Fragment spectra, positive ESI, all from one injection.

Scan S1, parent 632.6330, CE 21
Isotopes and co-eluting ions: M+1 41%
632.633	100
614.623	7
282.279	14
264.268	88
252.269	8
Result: Ion formula C42H82NO2+; adduct and structure open. Likely class: Sphingolipids. Retention 9.3 min.
Peak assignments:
m/z 252.269 C17H34N+
m/z 264.268 C18H34N+
m/z 282.279 C18H36NO+
m/z 614.623 C42H80NO+ (H2O lost)
m/z 632.633 precursor

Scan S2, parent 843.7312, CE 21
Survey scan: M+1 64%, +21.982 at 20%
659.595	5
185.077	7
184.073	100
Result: sphingomyelin; SM 44:1;O2; C49H99N2O6P; [M+H]+. Sum composition; the individual chains are not resolved. Retention 9.3 min.
Peak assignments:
m/z 184.073 C5H15NO4P+

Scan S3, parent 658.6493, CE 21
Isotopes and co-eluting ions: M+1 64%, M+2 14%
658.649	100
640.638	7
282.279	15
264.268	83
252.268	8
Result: Ion formula C44H84NO2+; adduct and structure open. Likely class: Sphingolipids. Retention 9.3 min.
Peak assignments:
m/z 252.268 C17H34N+
m/z 264.268 C18H34N+
m/z 282.279 C18H36NO+
m/z 640.638 C44H82NO+ (H2O lost)
m/z 658.649 precursor

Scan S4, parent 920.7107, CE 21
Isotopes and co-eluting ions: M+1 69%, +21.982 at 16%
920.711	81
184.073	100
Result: Fragments are those of a phosphatidylcholine. Mass fits PC 46:5, C54H98NO8P, as [M+H]+. Retention 9.4 min.
Peak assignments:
m/z 184.073 C5H15NO4P+
m/z 920.711 precursor

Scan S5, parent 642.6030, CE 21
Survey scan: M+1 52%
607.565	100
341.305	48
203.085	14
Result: DG 18:0_18:0, C39H76O5, [M+NH4]+; diacylglycerol by its class-specific fragments. Retention 9.4 min.
Peak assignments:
m/z 341.305 C21H41O3+
m/z 607.565 C39H75O4+ (H2O + NH3 lost)

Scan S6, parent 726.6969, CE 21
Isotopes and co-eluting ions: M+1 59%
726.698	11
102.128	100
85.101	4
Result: Precursor ion composition C45H92NO5+; no structure assigned. Retention 9.4 min.
Peak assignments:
m/z 85.101 C6H13+
m/z 102.128 C6H16N+
m/z 726.698 precursor

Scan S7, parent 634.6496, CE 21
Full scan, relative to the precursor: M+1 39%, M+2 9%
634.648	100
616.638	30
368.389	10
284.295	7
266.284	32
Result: Ion formula C42H84NO2+; adduct and structure open. Retention 9.4 min.
Peak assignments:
m/z 266.284 C18H36N+
m/z 284.295 C18H38NO+
m/z 368.389 C24H50NO+
m/z 616.638 C42H82NO+ (H2O lost)
m/z 634.648 precursor

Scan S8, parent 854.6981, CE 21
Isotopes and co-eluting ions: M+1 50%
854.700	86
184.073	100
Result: Level 3: PC O-42:3 | C50H96NO7P | [M+H]+. Retention 9.5 min.
Peak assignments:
m/z 184.073 C5H15NO4P+
m/z 854.700 precursor

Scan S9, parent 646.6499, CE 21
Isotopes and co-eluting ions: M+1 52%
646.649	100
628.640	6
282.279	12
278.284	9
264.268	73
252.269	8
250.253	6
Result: Ion formula C43H84NO2+; adduct and structure open. Likely class: Sphingolipids. Retention 9.5 min.
Peak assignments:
m/z 250.253 C17H32N+
m/z 252.269 C17H34N+
m/z 264.268 C18H34N+
m/z 278.284 C19H36N+
m/z 282.279 C18H36NO+
m/z 628.640 C43H82NO+ (H2O lost)
m/z 646.649 precursor

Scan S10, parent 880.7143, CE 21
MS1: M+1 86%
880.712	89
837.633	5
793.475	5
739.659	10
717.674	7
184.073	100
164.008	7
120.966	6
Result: [M+H]+ of PC O-44:4, C52H98NO7P (rule-based lipid annotation). Sum composition; the individual chains are not resolved. Retention 9.6 min.
Peak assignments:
m/z 184.073 C5H15NO4P+
m/z 717.674 C47H89O4+
m/z 739.659 C49H87O4+
m/z 880.712 precursor

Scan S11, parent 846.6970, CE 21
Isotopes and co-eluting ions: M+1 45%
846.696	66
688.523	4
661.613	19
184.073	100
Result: phosphatidylcholine; PC 40:0; C48H96NO8P; [M+H]+. Retention 9.6 min.
Peak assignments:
m/z 184.073 C5H15NO4P+
m/z 661.613 C43H81O4+
m/z 846.696 precursor

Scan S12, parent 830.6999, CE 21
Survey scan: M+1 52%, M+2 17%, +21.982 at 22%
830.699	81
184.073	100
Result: ether phosphatidylcholine; PC O-40:1; C48H96NO7P; [M+H]+. Retention 9.6 min.
Peak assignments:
m/z 184.073 C5H15NO4P+
m/z 830.699 precursor

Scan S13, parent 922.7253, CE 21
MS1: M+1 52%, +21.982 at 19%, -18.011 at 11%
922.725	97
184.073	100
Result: Lipid PC 46:4 (C54H100NO8P, [M+H]+); chains and positions are not fixed. Retention 9.6 min.
Peak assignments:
m/z 184.073 C5H15NO4P+
m/z 922.725 precursor

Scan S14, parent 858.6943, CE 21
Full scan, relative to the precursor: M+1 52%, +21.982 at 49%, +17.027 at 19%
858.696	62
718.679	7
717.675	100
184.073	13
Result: Ion formula C49H97NO8P+; adduct and structure open. Likely class: Glycerophospholipids. Retention 9.7 min.
Peak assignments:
m/z 184.073 C5H15NO4P+
m/z 717.675 C47H89O4+
m/z 858.696 precursor

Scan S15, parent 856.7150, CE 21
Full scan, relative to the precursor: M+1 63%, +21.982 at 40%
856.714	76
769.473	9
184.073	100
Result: Lipid: PC O-42:2 (C50H98NO7P, [M+H]+). Sum composition; the individual chains are not resolved. Retention 9.7 min.
Peak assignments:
m/z 184.073 C5H15NO4P+
m/z 856.714 precursor

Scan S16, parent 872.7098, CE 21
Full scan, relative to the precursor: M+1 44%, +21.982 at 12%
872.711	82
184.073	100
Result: Level 3: PC 42:1 | C50H98NO8P | [M+H]+. Retention 9.7 min.
Peak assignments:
m/z 184.073 C5H15NO4P+
m/z 872.711 precursor

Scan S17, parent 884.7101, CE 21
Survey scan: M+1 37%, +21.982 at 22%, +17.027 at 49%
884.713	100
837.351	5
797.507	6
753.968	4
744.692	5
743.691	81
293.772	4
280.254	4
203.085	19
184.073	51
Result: Level 4: C51H99NO8P+. Retention 9.7 min.
Peak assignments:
m/z 184.073 C5H15NO4P+
m/z 203.085 C16H11+
m/z 743.691 C49H91O4+
m/z 884.713 precursor

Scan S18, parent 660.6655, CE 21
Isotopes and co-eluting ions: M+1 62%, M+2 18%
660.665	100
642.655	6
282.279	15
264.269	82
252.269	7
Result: Ion formula C44H86NO2+; adduct and structure open. Likely class: Sphingolipids. Retention 9.7 min.
Peak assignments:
m/z 252.269 C17H34N+
m/z 264.269 C18H34N+
m/z 282.279 C18H36NO+
m/z 642.655 C44H84NO+ (H2O lost)
m/z 660.665 precursor

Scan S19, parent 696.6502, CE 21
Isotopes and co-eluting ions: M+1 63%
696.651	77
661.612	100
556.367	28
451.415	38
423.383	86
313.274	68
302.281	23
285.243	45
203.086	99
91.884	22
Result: diacylglycerol; DG 40:1; C43H82O5; [M+NH4]+. Sum composition; the individual chains are not resolved. Retention 9.9 min.
Peak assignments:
m/z 285.243 C17H33O3+
m/z 313.274 C19H37O3+
m/z 423.383 C27H51O3+
m/z 451.415 C29H55O3+
m/z 661.612 C43H81O4+ (H2O + NH3 lost)
m/z 696.651 precursor

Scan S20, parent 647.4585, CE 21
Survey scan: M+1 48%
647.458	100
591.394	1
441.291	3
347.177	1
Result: Likely formula C42H63O3P ([M+H]+, ion C42H64O3P+). Likely class: Benzene and substituted derivatives. Retention 9.9 min.
Possible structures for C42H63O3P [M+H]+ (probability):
Irgafos 168, CC(C)(C)c1ccc(OP(Oc2ccc(C(C)(C)C)cc2C(C)(C)C)Oc2ccc(C(C)(C)C)cc2C(C)(C)C)c(C(C)(C)C)c1 (44%)
tris(3,5-ditert-butylphenyl) phosphite, CC(C)(C)c1cc(OP(Oc2cc(C(C)(C)C)cc(C(C)(C)C)c2)Oc2cc(C(C)(C)C)cc(C(C)(C)C)c2)cc(C(C)(C)C)c1 (3%)
other (53%)
Peak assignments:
m/z 347.177 C20H28O3P+
m/z 647.458 precursor

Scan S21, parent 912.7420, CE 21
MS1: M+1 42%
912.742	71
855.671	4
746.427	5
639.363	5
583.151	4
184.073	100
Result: Formula only (level 4): ion C53H103NO8P+; adduct uncertain. Retention 9.9 min.
Peak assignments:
m/z 184.073 C5H15NO4P+
m/z 912.742 precursor

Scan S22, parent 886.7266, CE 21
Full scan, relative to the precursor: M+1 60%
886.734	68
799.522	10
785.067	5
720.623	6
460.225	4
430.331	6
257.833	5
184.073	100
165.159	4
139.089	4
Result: PC 43:1, C51H100NO8P, [M+H]+; phosphatidylcholine by its class-specific fragments. Sum composition; the individual chains are not resolved. Retention 9.9 min.
Peak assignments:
m/z 184.073 C5H15NO4P+
m/z 430.331 C27H44NO3+
m/z 886.734 precursor

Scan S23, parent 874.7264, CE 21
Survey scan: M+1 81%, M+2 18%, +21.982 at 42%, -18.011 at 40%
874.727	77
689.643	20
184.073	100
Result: Level 3: PC 42:0 | C50H100NO8P | [M+H]+. Retention 10.0 min.
Peak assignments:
m/z 184.073 C5H15NO4P+
m/z 689.643 C45H85O4+
m/z 874.727 precursor

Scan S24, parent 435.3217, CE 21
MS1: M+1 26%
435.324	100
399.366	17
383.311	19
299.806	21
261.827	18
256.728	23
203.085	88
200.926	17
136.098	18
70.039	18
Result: Unknown. Retention 10.2 min.

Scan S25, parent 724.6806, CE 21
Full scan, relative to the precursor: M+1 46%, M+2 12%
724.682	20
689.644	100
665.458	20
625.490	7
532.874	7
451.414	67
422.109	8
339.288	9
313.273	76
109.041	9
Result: Level 3: DG 16:0_26:1 | C45H86O5 | [M+NH4]+. Retention 10.3 min.
Peak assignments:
m/z 313.273 C19H37O3+
m/z 451.414 C29H55O3+
m/z 689.644 C45H85O4+ (H2O + NH3 lost)
m/z 724.682 precursor

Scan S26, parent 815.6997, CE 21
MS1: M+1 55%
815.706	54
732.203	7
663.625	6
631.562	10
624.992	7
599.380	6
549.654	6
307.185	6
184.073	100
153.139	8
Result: [M+H]+ of SM 42:1;O2, C47H95N2O6P (rule-based lipid annotation). Retention 10.4 min.
Peak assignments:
m/z 153.139 C9H17N2+
m/z 184.073 C5H15NO4P+
m/z 815.706 precursor

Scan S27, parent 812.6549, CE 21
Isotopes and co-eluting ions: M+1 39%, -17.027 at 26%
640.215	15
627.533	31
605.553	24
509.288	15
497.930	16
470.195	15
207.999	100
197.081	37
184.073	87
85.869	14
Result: Formula only (level 4): ion C47H91NO7P+; adduct uncertain. Retention 10.5 min.
Peak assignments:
m/z 184.073 C5H15NO4P+
m/z 197.081 C10H13O4+

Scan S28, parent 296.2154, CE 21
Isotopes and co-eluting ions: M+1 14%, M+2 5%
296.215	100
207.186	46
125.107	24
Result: C16H30N3S+ fits the precursor and fragments; [M+H]+ of C16H29N3S. Structure not assigned. Retention 10.7 min.
Peak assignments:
m/z 125.107 C7H13N2+
m/z 207.186 C13H23N2+ (C3H7NS lost)
m/z 296.215 precursor

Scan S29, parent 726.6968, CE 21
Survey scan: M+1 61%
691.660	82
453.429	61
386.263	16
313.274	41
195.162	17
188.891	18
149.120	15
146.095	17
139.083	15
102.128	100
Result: Ion formula C45H92NO5+; adduct and structure open. Likely class: Glycerolipids. Retention 10.8 min.
Peak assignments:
m/z 313.274 C19H37O3+
m/z 453.429 C29H57O3+
m/z 691.660 C45H87O4+ (H2O + NH3 lost)

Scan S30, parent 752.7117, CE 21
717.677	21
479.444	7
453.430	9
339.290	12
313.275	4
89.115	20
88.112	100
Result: Ion formula C47H94NO5+; adduct and structure open. Likely class: Glycerolipids. Retention 10.8 min.
Peak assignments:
m/z 339.290 C21H39O3+
m/z 453.430 C29H57O3+
m/z 717.677 C47H89O4+ (H2O + NH3 lost)

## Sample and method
Organism: Homo sapiens; human cytomegalovirus
Acquired on: Thermo Orbitrap Exploris 240
Method: positive mode, reversed phase C18
Treatment: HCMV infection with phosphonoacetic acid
Time: 72 hours post infection
Dose: 100 ug/mL
Strain: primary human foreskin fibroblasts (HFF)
Material: cultured primary fibroblast cells
Study: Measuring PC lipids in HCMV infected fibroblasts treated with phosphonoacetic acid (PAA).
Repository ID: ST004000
